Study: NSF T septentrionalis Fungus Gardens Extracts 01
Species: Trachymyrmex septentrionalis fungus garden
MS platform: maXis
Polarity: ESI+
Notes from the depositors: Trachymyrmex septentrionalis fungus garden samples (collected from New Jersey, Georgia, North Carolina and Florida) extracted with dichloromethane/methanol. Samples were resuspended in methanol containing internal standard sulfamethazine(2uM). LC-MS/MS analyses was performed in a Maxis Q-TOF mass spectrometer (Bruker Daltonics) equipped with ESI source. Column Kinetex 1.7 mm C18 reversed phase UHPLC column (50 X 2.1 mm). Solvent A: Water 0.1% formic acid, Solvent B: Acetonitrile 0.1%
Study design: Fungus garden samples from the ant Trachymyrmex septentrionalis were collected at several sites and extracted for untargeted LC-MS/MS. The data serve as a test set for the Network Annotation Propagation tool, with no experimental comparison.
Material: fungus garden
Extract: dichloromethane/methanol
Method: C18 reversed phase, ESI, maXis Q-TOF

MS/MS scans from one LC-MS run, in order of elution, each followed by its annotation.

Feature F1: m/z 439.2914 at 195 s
183.1496 8 C10H19N2O+
184.1538 2
195.1163 2
196.1232 2
200.1438 2
211.1447 8 C11H19N2O2+
212.1452 2
213.1189 2
229.1549 100 C11H21N2O3+
230.1585 15
233.1354 1
235.1122 4
260.0403 1
268.9841 1
271.1660 2
280.2022 1
283.0817 1
288.9980 1
289.1524 2
294.1163 1
302.1255 1
308.1928 3
321.1190 1
322.0270 1
322.1126 2
326.2079 53 C16H28N3O4+
327.2082 10
339.1346 1
367.0971 1
372.1289 1
372.2599 2
378.0296 1
394.1618 2
406.1609 2
417.1765 1
437.2593 1
Call: Likely formula C22H38N4O5 ([M+H]+, ion C22H39N4O5+). Likely class: Polypeptides. Estimated probability 0.97.
Chance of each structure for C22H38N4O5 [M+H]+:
CC(C)CC(N)C(=O)N1CCCC1C(=O)N1CCCC1C(=O)NC(CC(C)C)C(=O)O, p=0.06
CCC(C)C(N)C(=O)N1CCCC1C(=O)N1CCCC1C(=O)NC(CC(C)C)C(=O)O (in silico), p=0.05
CCC(C)C(N)C(=O)N1CCCC1C(=O)N1CCCC1C(=O)NC(C(=O)O)C(C)CC (in silico), p=0.04
none of these, p=0.85

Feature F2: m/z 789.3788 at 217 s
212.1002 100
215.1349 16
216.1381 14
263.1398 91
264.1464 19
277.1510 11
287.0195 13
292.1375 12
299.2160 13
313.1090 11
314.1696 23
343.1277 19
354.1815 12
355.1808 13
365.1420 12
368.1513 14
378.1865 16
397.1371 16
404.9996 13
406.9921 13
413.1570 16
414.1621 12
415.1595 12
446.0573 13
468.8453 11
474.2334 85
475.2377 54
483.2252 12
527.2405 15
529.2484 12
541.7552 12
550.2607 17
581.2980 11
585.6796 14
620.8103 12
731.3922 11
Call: Unknown.

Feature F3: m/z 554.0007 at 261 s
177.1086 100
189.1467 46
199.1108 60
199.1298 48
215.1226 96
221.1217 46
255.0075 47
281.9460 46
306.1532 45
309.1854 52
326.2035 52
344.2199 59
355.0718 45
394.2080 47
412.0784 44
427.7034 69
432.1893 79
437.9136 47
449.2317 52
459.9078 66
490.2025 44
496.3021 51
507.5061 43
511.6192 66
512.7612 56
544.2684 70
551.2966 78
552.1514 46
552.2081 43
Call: No confident match or formula.

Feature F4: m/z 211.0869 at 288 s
166.0658 2 C12H8N+ (loss of CH3NO)
167.0596 2 C11H7N2+ (loss of C2H4O)
168.0706 4
169.0760 33 C11H9N2+ (loss of C2H2O)
169.1851 2
170.0808 6
186.0747 1
191.0618 1
192.0679 10
192.1435 1
193.0760 100 C13H9N2+ (loss of H2O)
194.0791 16
195.0862 1
211.0868 92 precursor
Call: C13H10N2O, [M+H]+: 1-acetyl beta carboline or an isomer (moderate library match). CC(=O)c1nccc2c1[nH]c1ccccc12. Class: Harmala alkaloids.

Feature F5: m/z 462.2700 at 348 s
166.0368 2
173.0811 50 C8H13O4+
173.1975 2
174.0829 2
175.0714 2
199.0984 4
201.0587 3
211.1315 14
213.1381 2
217.1077 79 C10H17O5+
218.1127 9
219.1115 2
221.0788 3
229.1486 2
242.0987 4
242.1920 2
255.1584 65 C14H23O4+
256.1638 10
273.0713 2
273.1687 6 C14H25O5+
281.1364 2
291.0882 2
309.1297 3
327.1435 4
339.1981 2
345.1546 50 C16H25O8+
346.1620 10
347.1542 2
382.1072 2
401.2182 16 C20H33O8+ (loss of C2H7NO)
427.2377 2
428.2383 3
445.2443 100 C22H37O9+ (loss of NH3)
446.2474 29
447.2416 4
448.2552 2
Call: Likely formula C22H36O9 ([M+NH4]+, ion C22H40NO9+). Likely class: Carboxylic acids and derivatives. Estimated probability 0.94.

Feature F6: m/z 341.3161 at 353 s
170.1243 6
178.0814 5
182.1512 10
191.9932 4
192.1835 5
192.9604 5
197.0964 7
218.1021 4
224.1975 7
237.2247 3
238.2188 6
238.2530 8 C16H32N+
239.0913 7
239.2177 11
247.0737 4
254.0240 4
256.2608 4
257.2585 2
258.1231 8
261.0132 5
267.1926 4
270.2030 7
273.0397 4
285.0504 6
290.2442 7
291.0121 5
293.3044 9
294.2800 100 C19H36NO+ (loss of CH5NO)
295.2892 11
308.3023 6
323.3051 9 C20H39N2O+ (loss of H2O)
324.2841 10
325.9283 2
Call: The ion is C20H41N2O2+. Estimated probability 0.97.

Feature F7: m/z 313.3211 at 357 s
179.0790 6
211.2065 20
212.2099 10
212.2425 8
213.1618 5
226.2523 100 C15H32N+ (loss of C4H9NO)
227.2588 21
228.2339 24
230.1969 5
235.1080 9
250.2476 7
252.2261 4
268.2618 24
268.7929 6
269.2685 8
282.8937 6
296.2954 44 C19H38NO+ (loss of NH3)
297.2945 12
298.2984 5
Call: The ion is C19H41N2O+. Estimated probability 0.95.
Chance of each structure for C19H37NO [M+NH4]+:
2-methyl-N-pentadecylprop-2-enamide, C=C(C)C(=O)NCCCCCCCCCCCCCCC, p=0.14
none of these, p=0.86

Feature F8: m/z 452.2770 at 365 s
198.0516 1
219.2103 2
237.2221 3
280.2645 17 C18H34NO+
281.2654 2
311.2582 100 C19H35O3+
312.2617 20
313.2646 2
Call: [M+H]+ of LPE 16:1, C21H42NO7P (rule-based lipid annotation). The chain is known only by its carbons and double bonds.

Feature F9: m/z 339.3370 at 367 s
168.1416 1
185.1664 1
188.0493 1
196.1704 2
206.0058 2
219.2114 6
220.2126 2
224.2065 2
237.2205 14 C16H29O+
238.2216 2
252.2304 1
254.2461 3
255.2531 2
266.2482 6 C17H32NO+ (loss of C4H11N)
282.2791 5 C18H36NO+ (loss of C3H7N)
322.3110 100 C21H40NO+ (loss of NH3)
323.3139 19
324.3160 4
339.3364 82 precursor
Call: Likely formula C21H42N2O ([M+H]+, ion C21H43N2O+). Estimated probability 0.95.

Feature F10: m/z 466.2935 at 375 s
195.1738 3
210.9666 3
214.1150 2
227.1246 4
233.0648 6
236.1321 5
251.1001 5
251.2383 5
262.0532 5
273.2459 6
285.0838 4
292.3113 5
294.2810 13
303.1289 6
311.2950 3
311.6932 2
311.8477 2
319.1226 4
323.2630 4
324.1418 2
325.2740 100 C20H37O3+
326.2747 18
327.2771 7
331.2012 4
333.1885 2
340.3269 4
341.1812 6
343.3896 3
355.1814 4
366.3120 5 C19H45NO3P+ (loss of C3O4)
387.2590 5
405.2612 6
407.1994 3
Call: lysophosphatidylethanolamine; LPE 17:1; C22H44NO7P; [M+H]+.

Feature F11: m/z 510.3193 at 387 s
173.0202 3
184.9816 4
192.9630 4
193.9984 3
215.0236 3
216.8598 3
227.0850 4
233.1221 3
235.1486 3
245.1881 4
247.9908 3
251.2296 3
259.1151 3
267.2681 6 C18H35O+
277.2582 3
279.2000 3
280.9181 3
284.1597 3
286.2205 3
301.9176 4
304.3092 3
307.0752 5
313.2693 4
313.8778 4
351.2906 5 C22H39O3+
367.0344 3
369.2994 100 C22H41O4+
370.3062 16
371.2967 4
378.1583 3
384.2073 3
393.2864 3
395.0918 3
395.9434 3
430.9902 3
449.2031 8
Call: The ion is C24H49NO8P+. Likely class: Glycerophospholipids. Estimated probability 0.97.

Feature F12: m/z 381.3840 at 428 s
173.1329 2
180.1780 1
191.1436 19 C13H19O+
192.1490 3
204.0913 1
210.1830 2
214.0533 1
225.1606 1
233.2300 2
238.2184 4
242.1363 1
252.2288 3
261.2570 7
266.2570 1
279.2699 9
280.2661 1
283.2881 1
289.2874 2
297.2911 1
308.2899 4
339.2344 2
345.1914 1
364.3581 100 C24H46NO+ (loss of NH3)
365.3603 23
366.3767 2
377.1439 1
379.3516 1
381.3830 64 precursor
Call: Likely formula C24H48N2O ([M+H]+, ion C24H49N2O+). Likely class: Fatty Acyls. Estimated probability 0.94.

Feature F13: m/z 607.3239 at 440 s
180.1098 1
223.1005 2
245.0780 49 C12H14NaO4+
246.0811 7
247.0909 2
259.0896 2
315.1571 100 C17H24NaO4+
316.1616 18
317.1634 2
322.3199 1
333.1653 2
336.2532 3
352.2217 1
375.2165 1
449.2524 1
470.1249 1
605.4293 2
Call: The ion is C34H48NaO8+. Likely class: Benzene and substituted derivatives. Estimated probability 0.97.

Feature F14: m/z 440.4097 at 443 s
185.0478 1
239.2334 2
260.2090 1
283.2626 57 C18H35O2+
284.2664 9
285.2595 1
300.2919 11
301.2857 2
340.3210 100 C21H42NO2+
341.1259 2
341.3208 18 C25H41+ (loss of C2H13NO3)
342.3251 1
359.1287 2
366.3362 3
384.3447 2
385.3567 2
440.4067 10 precursor
Call: Likely formula C27H53NO3 ([M+H]+, ion C27H54NO3+). Estimated probability 0.90.
Chance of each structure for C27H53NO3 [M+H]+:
CCCCCCCCCCCCCCCC(=O)OCCN1C(C)(C)CC(O)CC1(C)C (in silico), p=0.20
none of these, p=0.80

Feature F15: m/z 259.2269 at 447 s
191.1793 100 C14H23+ (loss of CH8O3)
192.1810 18
199.2031 20
209.0674 4
209.1899 69 C14H25O+ (loss of CH6O2)
210.1947 31
241.2153 40 C15H29O2+ (loss of H2O)
Call: Likely formula C15H30O3 ([M+H]+, ion C15H31O3+). Likely class: Fatty Acyls. Estimated probability 0.97.
Chance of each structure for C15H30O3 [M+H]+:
Methyl 3-hydroxytetradecanoate, CCCCCCCCCCCC(O)CC(=O)OC, p=0.12
methyl 8-hydroxytetradecanoate, CCCCCCC(O)CCCCCCC(=O)OC, p=0.06
methyl 14-hydroxytetradecanoate, COC(=O)CCCCCCCCCCCCCO, p=0.04
methyl 5-hydroxytetradecanoate, CCCCCCCCCC(O)CCCC(=O)OC, p=0.03
none of these, p=0.75

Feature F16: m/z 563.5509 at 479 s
177.1634 2
178.1661 1
179.1832 1
181.1593 2
184.1670 1
191.1804 1
192.1822 2
195.1714 2
198.1819 4
198.2222 1
198.2509 1
205.1969 4
206.1988 1
209.1935 2
210.1929 1
212.2015 6 C13H26NO+
223.2088 3
224.2260 1
224.2487 2
226.2174 6 C14H28NO+
238.2250 1
238.2518 2
240.2330 3
240.2668 6
247.2425 40 C18H31+
248.2435 5
265.2530 39 C18H33O+
266.2572 6
282.2792 100 C18H36NO+
283.2816 18
284.2878 1
561.4051 2
Call: The ion is C36H71N2O2+. Likely class: Fatty Acyls. Estimated probability 1.00.

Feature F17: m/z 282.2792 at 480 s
170.2014 4
177.1625 13
180.1770 4
183.1933 3
184.1639 4
184.2093 6
189.9675 6
191.1775 13
195.1772 5
197.1373 4
198.1839 3
198.2233 20
200.1244 4
200.2042 7
201.1628 3
203.0820 5
203.1746 5
205.1933 5
207.2112 4
209.1879 9
210.1902 4
210.2163 3
212.2080 14
223.2028 4
224.2341 12
226.2097 16
238.2581 11
239.1635 4
239.2566 9
240.2296 4
240.2692 100 C16H34N+ (loss of C2H2O)
242.1544 4
247.2414 17 C18H31+ (loss of H2O + NH3)
264.2675 19 C18H34N+ (loss of H2O)
265.2529 16 C18H33O+ (loss of NH3)
282.2772 38 precursor
Call: The ion is C18H36NO+. Estimated probability 0.97.

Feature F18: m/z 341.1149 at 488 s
175.1360 3
206.1011 2
207.1075 1
225.0481 4
226.0573 14
227.0613 5
259.0358 100 C13H11N2S2+ (loss of C6H10)
260.0388 15
261.0316 7
265.0754 1
308.1327 2
322.2902 1
341.1147 2 precursor
Call: Likely formula C19H20N2S2 ([M+H]+, ion C19H21N2S2+). Likely class: Benzothiazoles. Estimated probability 0.98.
